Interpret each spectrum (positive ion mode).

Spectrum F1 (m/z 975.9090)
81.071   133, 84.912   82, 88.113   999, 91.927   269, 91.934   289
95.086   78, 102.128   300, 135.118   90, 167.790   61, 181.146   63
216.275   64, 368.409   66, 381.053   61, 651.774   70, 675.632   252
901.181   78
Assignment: Composition C61H119N2O6+; not identified further. This ion alone may not settle the call. (p = 0.93). RT 1056 s.
Peak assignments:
- 81.071 = C6H9+
- 88.113 = C5H14N+
- 95.086 = C7H11+
- 102.128 = C6H16N+
- 135.118 = C10H15+

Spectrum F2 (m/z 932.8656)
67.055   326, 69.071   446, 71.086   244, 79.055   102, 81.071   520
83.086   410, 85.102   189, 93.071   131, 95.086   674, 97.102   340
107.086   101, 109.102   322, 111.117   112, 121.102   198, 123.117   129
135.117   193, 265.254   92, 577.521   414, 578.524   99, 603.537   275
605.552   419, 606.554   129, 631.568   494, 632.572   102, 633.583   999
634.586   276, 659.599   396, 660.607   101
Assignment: Level 3: TG 56:2 | C59H110O6 | [M+NH4]+. Sum composition; the individual chains are not resolved. RT 1038 s.
Peak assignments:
- 67.055 = C5H7+
- 69.071 = C5H9+
- 71.086 = C5H11+
- 79.055 = C6H7+
- 81.071 = C6H9+
- 83.086 = C6H11+
- 85.102 = C6H13+
- 93.071 = C7H9+
- 95.086 = C7H11+
- 97.102 = C7H13+
- 107.086 = C8H11+
- 109.102 = C8H13+
- 111.117 = C8H15+
- 121.102 = C9H13+
- 123.117 = C9H15+
- 135.117 = C10H15+
- 265.254 = C18H33O+
- 577.521 = C37H69O4+
- 603.537 = C39H71O4+
- 605.552 = C39H73O4+
- 631.568 = C41H75O4+
- 633.583 = C41H77O4+
- 659.599 = C43H79O4+

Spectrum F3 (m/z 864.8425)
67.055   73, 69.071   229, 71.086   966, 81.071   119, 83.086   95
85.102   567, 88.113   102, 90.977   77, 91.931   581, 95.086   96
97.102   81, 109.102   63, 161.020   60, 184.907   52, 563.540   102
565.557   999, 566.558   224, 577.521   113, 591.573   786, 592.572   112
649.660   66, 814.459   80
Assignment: Likely formula C55H106O5 ([M+NH4]+, ion C55H110NO5+). Class: Glycerolipids. (p = 0.98). RT 1051 s.
Peak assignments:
- 67.055 = C5H7+
- 69.071 = C5H9+
- 71.086 = C5H11+
- 81.071 = C6H9+
- 83.086 = C6H11+
- 85.102 = C6H13+
- 95.086 = C7H11+
- 97.102 = C7H13+
- 109.102 = C8H13+
- 563.540 = C37H71O3+
- 565.557 = C37H73O3+
- 591.573 = C39H75O3+
- 592.572 = C38H74NO3+

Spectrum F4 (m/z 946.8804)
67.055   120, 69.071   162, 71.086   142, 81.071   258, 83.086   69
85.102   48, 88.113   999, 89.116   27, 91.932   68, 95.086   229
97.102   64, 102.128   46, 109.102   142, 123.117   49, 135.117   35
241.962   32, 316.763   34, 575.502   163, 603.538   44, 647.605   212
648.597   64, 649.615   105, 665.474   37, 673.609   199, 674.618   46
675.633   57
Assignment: Composition C60H116NO6+; not identified further. Class: Glycerolipids. (p = 0.95). RT 1047 s.
Peak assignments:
- 67.055 = C5H7+
- 69.071 = C5H9+
- 71.086 = C5H11+
- 81.071 = C6H9+
- 83.086 = C6H11+
- 85.102 = C6H13+
- 95.086 = C7H11+
- 97.102 = C7H13+
- 109.102 = C8H13+
- 123.117 = C9H15+
- 575.502 = C37H67O4+
- 603.538 = C39H71O4+
- 647.605 = C42H79O4+
- 648.597 = C41H78NO4+
- 649.615 = C42H81O4+
- 674.618 = C43H80NO4+
- 675.633 = C44H83O4+

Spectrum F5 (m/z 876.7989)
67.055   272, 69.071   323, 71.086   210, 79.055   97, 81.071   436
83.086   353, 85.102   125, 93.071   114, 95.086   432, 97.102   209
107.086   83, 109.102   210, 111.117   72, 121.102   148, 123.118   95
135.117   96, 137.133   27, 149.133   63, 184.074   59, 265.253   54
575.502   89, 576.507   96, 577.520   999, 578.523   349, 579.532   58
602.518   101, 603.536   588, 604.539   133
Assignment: Composition C55H106NO6+; not identified further. Class: Glycerolipids. (p = 1.00). RT 1042 s.
Peak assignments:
- 67.055 = C5H7+
- 69.071 = C5H9+
- 71.086 = C5H11+
- 79.055 = C6H7+
- 81.071 = C6H9+
- 83.086 = C6H11+
- 85.102 = C6H13+
- 93.071 = C7H9+
- 95.086 = C7H11+
- 97.102 = C7H13+
- 107.086 = C8H11+
- 109.102 = C8H13+
- 111.117 = C8H15+
- 121.102 = C9H13+
- 123.118 = C9H15+
- 135.117 = C10H15+
- 149.133 = C11H17+
- 265.253 = C18H33O+
- 576.507 = C36H66NO4+
- 577.520 = C37H69O4+
- 603.536 = C39H71O4+

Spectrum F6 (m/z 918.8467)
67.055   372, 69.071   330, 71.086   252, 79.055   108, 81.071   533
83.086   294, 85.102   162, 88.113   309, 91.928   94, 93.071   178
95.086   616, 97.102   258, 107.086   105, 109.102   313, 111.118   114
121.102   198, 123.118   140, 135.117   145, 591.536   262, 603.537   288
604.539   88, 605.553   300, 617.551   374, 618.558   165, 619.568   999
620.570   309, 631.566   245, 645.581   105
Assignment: Composition C58H112NO6+; not identified further. Class: Glycerolipids. (p = 1.00). RT 1031 s.
Peak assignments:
- 67.055 = C5H7+
- 69.071 = C5H9+
- 71.086 = C5H11+
- 79.055 = C6H7+
- 81.071 = C6H9+
- 83.086 = C6H11+
- 85.102 = C6H13+
- 93.071 = C7H9+
- 95.086 = C7H11+
- 97.102 = C7H13+
- 107.086 = C8H11+
- 109.102 = C8H13+
- 111.118 = C8H15+
- 121.102 = C9H13+
- 123.118 = C9H15+
- 135.117 = C10H15+
- 591.536 = C38H71O4+
- 603.537 = C39H71O4+
- 605.553 = C39H73O4+
- 617.551 = C40H73O4+
- 619.568 = C40H75O4+
- 631.566 = C41H75O4+
- 645.581 = C42H77O4+

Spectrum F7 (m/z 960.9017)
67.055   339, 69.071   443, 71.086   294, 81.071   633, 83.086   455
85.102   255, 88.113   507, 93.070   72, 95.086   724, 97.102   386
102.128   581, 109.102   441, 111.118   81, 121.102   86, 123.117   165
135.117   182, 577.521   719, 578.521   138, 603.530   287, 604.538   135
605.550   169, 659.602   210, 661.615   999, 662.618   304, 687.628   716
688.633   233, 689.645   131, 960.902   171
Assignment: Composition C61H118NO6+; not identified further. Class: Glycerolipids. (p = 0.98). RT 1053 s.
Peak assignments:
- 67.055 = C5H7+
- 69.071 = C5H9+
- 71.086 = C5H11+
- 81.071 = C6H9+
- 83.086 = C6H11+
- 85.102 = C6H13+
- 93.070 = C7H9+
- 95.086 = C7H11+
- 97.102 = C7H13+
- 109.102 = C8H13+
- 111.118 = C8H15+
- 121.102 = C9H13+
- 123.117 = C9H15+
- 135.117 = C10H15+
- 577.521 = C37H69O4+
- 604.538 = C38H70NO4+
- 605.550 = C39H73O4+
- 659.602 = C43H79O4+
- 661.615 = C43H81O4+
- 687.628 = C45H83O4+
- 689.645 = C45H85O4+
- 960.902 = precursor

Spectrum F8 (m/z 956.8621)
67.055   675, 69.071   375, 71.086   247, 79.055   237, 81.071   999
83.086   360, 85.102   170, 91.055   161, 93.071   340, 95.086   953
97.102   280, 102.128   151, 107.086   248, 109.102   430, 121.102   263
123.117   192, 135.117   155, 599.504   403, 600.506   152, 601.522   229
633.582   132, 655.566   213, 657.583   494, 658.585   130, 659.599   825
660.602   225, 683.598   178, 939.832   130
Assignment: Composition C61H114NO6+; not identified further. Class: Glycerolipids. (p = 1.00). RT 1026 s.
Peak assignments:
- 67.055 = C5H7+
- 69.071 = C5H9+
- 71.086 = C5H11+
- 79.055 = C6H7+
- 81.071 = C6H9+
- 83.086 = C6H11+
- 85.102 = C6H13+
- 91.055 = C7H7+
- 93.071 = C7H9+
- 95.086 = C7H11+
- 97.102 = C7H13+
- 107.086 = C8H11+
- 109.102 = C8H13+
- 121.102 = C9H13+
- 123.117 = C9H15+
- 135.117 = C10H15+
- 599.504 = C39H67O4+
- 601.522 = C39H69O4+
- 633.582 = C41H77O4+
- 655.566 = C43H75O4+
- 657.583 = C43H77O4+
- 659.599 = C43H79O4+
- 683.598 = C45H79O4+

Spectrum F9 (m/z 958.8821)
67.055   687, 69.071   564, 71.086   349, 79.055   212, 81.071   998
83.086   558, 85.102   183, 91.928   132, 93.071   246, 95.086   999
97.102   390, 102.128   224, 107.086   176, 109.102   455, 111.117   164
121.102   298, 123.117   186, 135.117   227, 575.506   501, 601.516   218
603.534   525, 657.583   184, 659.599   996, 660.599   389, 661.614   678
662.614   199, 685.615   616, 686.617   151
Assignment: Composition C61H116NO6+; not identified further. Class: Glycerolipids. (p = 0.99). RT 1038 s.
Peak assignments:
- 67.055 = C5H7+
- 69.071 = C5H9+
- 71.086 = C5H11+
- 79.055 = C6H7+
- 81.071 = C6H9+
- 83.086 = C6H11+
- 85.102 = C6H13+
- 93.071 = C7H9+
- 95.086 = C7H11+
- 97.102 = C7H13+
- 107.086 = C8H11+
- 109.102 = C8H13+
- 111.117 = C8H15+
- 121.102 = C9H13+
- 123.117 = C9H15+
- 135.117 = C10H15+
- 575.506 = C37H67O4+
- 603.534 = C39H71O4+
- 657.583 = C43H77O4+
- 659.599 = C43H79O4+
- 661.614 = C43H81O4+
- 662.614 = C42H80NO4+
- 685.615 = C45H81O4+

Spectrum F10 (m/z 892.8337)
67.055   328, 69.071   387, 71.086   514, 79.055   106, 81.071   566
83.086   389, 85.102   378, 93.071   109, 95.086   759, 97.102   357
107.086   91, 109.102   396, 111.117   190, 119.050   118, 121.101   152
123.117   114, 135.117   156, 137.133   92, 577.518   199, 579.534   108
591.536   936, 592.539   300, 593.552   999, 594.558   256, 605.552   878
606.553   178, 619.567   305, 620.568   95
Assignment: Lipid: TG 53:1 (C56H106O6, [M+NH4]+). Only the total of carbons and double bonds is known. RT 1033 s.
Peak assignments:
- 67.055 = C5H7+
- 69.071 = C5H9+
- 71.086 = C5H11+
- 79.055 = C6H7+
- 81.071 = C6H9+
- 83.086 = C6H11+
- 85.102 = C6H13+
- 93.071 = C7H9+
- 95.086 = C7H11+
- 97.102 = C7H13+
- 107.086 = C8H11+
- 109.102 = C8H13+
- 111.117 = C8H15+
- 119.050 = C8H7O+
- 121.101 = C9H13+
- 123.117 = C9H15+
- 135.117 = C10H15+
- 137.133 = C10H17+
- 577.518 = C37H69O4+
- 579.534 = C37H71O4+
- 591.536 = C38H71O4+
- 593.552 = C38H73O4+
- 605.552 = C39H73O4+
- 619.567 = C40H75O4+

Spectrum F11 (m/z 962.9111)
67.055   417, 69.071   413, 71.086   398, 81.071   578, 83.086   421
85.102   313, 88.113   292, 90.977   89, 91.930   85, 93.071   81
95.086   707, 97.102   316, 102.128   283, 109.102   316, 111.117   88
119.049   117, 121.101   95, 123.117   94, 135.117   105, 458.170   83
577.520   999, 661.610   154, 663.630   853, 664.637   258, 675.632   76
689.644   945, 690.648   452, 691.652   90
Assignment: Composition C61H120NO6+; not identified further. Class: Glycerolipids. (p = 0.99). RT 1069 s.
Peak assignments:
- 67.055 = C5H7+
- 69.071 = C5H9+
- 71.086 = C5H11+
- 81.071 = C6H9+
- 83.086 = C6H11+
- 85.102 = C6H13+
- 93.071 = C7H9+
- 95.086 = C7H11+
- 97.102 = C7H13+
- 109.102 = C8H13+
- 111.117 = C8H15+
- 119.049 = C8H7O+
- 121.101 = C9H13+
- 123.117 = C9H15+
- 135.117 = C10H15+
- 577.520 = C37H69O4+
- 663.630 = C43H83O4+
- 675.632 = C44H83O4+
- 689.644 = C45H85O4+

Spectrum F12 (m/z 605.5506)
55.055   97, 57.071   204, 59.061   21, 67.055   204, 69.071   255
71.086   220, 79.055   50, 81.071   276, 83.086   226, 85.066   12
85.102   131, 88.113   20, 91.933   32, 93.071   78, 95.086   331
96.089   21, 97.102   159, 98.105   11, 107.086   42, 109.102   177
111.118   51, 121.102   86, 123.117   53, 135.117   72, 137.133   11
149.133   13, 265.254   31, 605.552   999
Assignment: Composition C39H73O4+; not identified further. Class: Glycerolipids. (p = 1.00). RT 1021 s.
Peak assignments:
- 55.055 = C4H7+
- 57.071 = C4H9+
- 67.055 = C5H7+
- 69.071 = C5H9+
- 71.086 = C5H11+
- 79.055 = C6H7+
- 81.071 = C6H9+
- 83.086 = C6H11+
- 85.102 = C6H13+
- 93.071 = C7H9+
- 95.086 = C7H11+
- 97.102 = C7H13+
- 107.086 = C8H11+
- 109.102 = C8H13+
- 111.118 = C8H15+
- 121.102 = C9H13+
- 123.117 = C9H15+
- 135.117 = C10H15+
- 265.254 = C18H33O+
- 605.552 = precursor

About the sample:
Sample origin: Homo sapiens
MS platform: Q-Exactive
Preparation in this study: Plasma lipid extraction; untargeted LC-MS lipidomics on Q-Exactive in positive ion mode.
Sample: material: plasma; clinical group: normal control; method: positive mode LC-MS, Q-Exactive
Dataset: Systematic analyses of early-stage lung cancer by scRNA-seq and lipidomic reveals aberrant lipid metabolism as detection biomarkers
